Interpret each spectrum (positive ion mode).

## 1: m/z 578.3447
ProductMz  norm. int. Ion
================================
67.0546    80         C5H7+
69.0703    131        C5H9+
71.0494    524        C4H7O+
81.0699    130        C6H9+
83.0856    118        C6H11+
95.0854    128        C7H11+
97.1013    84         C7H13+
99.0440    338        C5H7O2+
109.1011   87         C8H13+
121.1009   88         C9H13+
124.0760   98         C7H10NO+
135.1165   82         C10H15+
184.0733   204        C5H15NO4P+
265.2527   65         C18H33O+
393.3008   82         C24H41O4+
425.3264   88         C25H45O5+
437.3261   1000       C26H45O5+
438.3282   114
Interpretation: Ion formula C28H53NO9P+; adduct and structure open. Estimated probability 0.99. Elutes at 6.7 min.

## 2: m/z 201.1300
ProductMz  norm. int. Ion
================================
67.0546    22         C5H7+
81.0700    39         C6H9+
91.0541    41         C7H7+
105.0697   25         C8H9+ loss of C6H8O
117.0698   146        C9H9+ loss of C5H8O
119.9573   21
129.0696   57         C10H9+ loss of C4H8O
131.0855   186        C10H11+ loss of C4H6O
141.0695   110        C11H9+ loss of C3H8O
145.1008   87         C11H13+ loss of C3H4O
155.0858   26         C12H11+ loss of C2H6O
157.1012   375        C12H13+ loss of C2H4O
158.1050   23
159.0806   22         C11H11O+ loss of C3H6
159.1167   43         C12H15+ loss of C2H2O
173.1326   77         C13H17+ loss of CO
183.1168   214        C14H15+ loss of H2O
201.1272   1000       precursor
Interpretation: Ion formula C14H17O+; adduct and structure open. Estimated probability 0.91. Elutes at 6.7 min.

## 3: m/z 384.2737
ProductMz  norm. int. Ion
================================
60.0449    90         C2H6NO+
67.0545    138        C5H7+
81.0700    102        C6H9+
93.0699    83         C7H9+
95.0853    73         C7H11+
100.1119   244        C6H14N+
107.0853   70         C8H11+
119.0857   71         C9H11+
125.0960   129        C8H13O+
135.0796   76         C9H11O+
135.1168   84         C10H15+
151.1120   91         C10H15O+
168.1386   495        C10H18NO+
184.0738   155        C9H12O4+•
210.1483   1000       C12H20NO2+
291.2315   127        C19H31O2+ loss of C2H7NO3
308.2580   616        C19H34NO2+ loss of C2H4O3
384.2737   541        precursor
Interpretation: Ion formula C21H38NO5+; adduct and structure open. Estimated probability 0.96. Elutes at 6.8 min.

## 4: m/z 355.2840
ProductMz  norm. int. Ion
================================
55.0547    271        C4H7+
57.0703    547        C4H9+
67.0546    400        C5H7+
69.0701    507        C5H9+
71.0858    670        C5H11+
73.0471    165
81.0699    1000       C6H9+
83.0856    527        C6H11+
85.1013    293        C6H13+
91.0573    394
95.0855    920        C7H11+
97.1013    582        C7H13+
109.1009   679        C8H13+
111.1169   141        C8H15+
123.1166   162        C9H15+
155.1431   344        C10H19O+
263.2367   262        C18H31O+ loss of C3H8O3
355.2833   900        precursor
Interpretation: Ion formula C21H39O4+; adduct and structure open. May be an in-source fragment. Estimated probability 1.00. Elutes at 6.8 min.

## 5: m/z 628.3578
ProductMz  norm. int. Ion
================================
57.0704    37
69.8839    35
71.0731    31
71.0858    63         C5H11+
80.9465    32
83.0491    55         C5H7O+
86.0965    712        C5H12N+
95.0856    55         C7H11+
111.0441   405        C6H7O2+
146.9816   163        C2H5NaO4P+
184.0730   291
423.3103   74         C25H43O5+
441.2353   36
445.2924   1000
446.2972   121
539.7519   34
569.2832   292        C27H47NaO9P+ loss of C3H9N
570.2897   47
Interpretation: Lipid PC 22:2;O (C30H56NO9P, [M+Na]+); chains and positions are not fixed. Estimated probability 0.92. Elutes at 6.8 min.

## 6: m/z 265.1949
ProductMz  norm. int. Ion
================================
55.0546    34         C4H7+
57.0702    71         C4H9+
67.0546    63         C5H7+
69.0702    72         C5H9+
81.0699    114        C6H9+
83.0854    29         C6H11+
95.0852    144        C7H11+
109.1013   63         C8H13+
123.1169   39         C9H15+
135.1170   72         C10H15+
167.0858   114        C13H11+ loss of C7H14
181.1012   330        C14H13+ loss of C6H12
195.1168   486        C15H15+ loss of C5H10
209.1324   133        C16H17+ loss of C4H8
219.8761   32
223.1478   129        C17H19+ loss of C3H6
242.8916   33
265.1948   1000       precursor
Interpretation: Ion formula C20H25+; adduct and structure open. Estimated probability 1.00. Elutes at 6.8 min.

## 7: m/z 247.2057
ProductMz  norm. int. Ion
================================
67.0546    38         C5H7+
79.0543    43         C6H7+
81.0699    116        C6H9+
93.0699    85         C7H9+
95.0852    96         C7H11+
105.0701   31         C8H9+
107.0854   119        C8H11+
109.1008   37         C8H13+
121.1012   130        C9H13+
124.0867   116
131.0852   45         C10H11+
133.1013   90         C10H13+
135.1166   113        C10H15+
149.1327   42         C11H17+ loss of C6H10O
159.1172   32         C12H15+ loss of C5H12O
173.1324   35         C13H17+ loss of C4H10O
229.1949   108        C17H25+ loss of H2O
247.2053   1000       precursor
Interpretation: Ion formula C17H27O+; adduct and structure open. Estimated probability 1.00. Elutes at 6.9 min.

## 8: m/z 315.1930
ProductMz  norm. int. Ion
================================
81.0699    70         C6H9+
93.0697    66         C7H9+
117.0698   197        C9H9+
129.0696   90         C10H9+
131.0855   150        C10H11+
143.0853   94         C11H11+
145.1010   74         C11H13+
157.1009   73         C12H13+
171.1166   101        C13H15+
173.1326   68         C13H17+
185.1327   92         C14H17+
199.1121   72
199.1478   62         C15H19+
241.1948   130        C18H25+ loss of H3NaO3
255.2106   62
265.1948   92
283.2055   178
315.1927   1000       precursor
Interpretation: Ion formula C18H28NaO3+; adduct and structure open. This ion alone may not settle the call. Estimated probability 0.97. Elutes at 6.9 min.

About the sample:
Species: Mus musculus
Mass spectrometer: Q Exactive
Sample: sex: female; method: C18 reverse phase, positive ESI, Q Exactive; extract: methanol-water (1:1); material: kidney
Project: ABX 3D Mouse Plates 17-21
Accession: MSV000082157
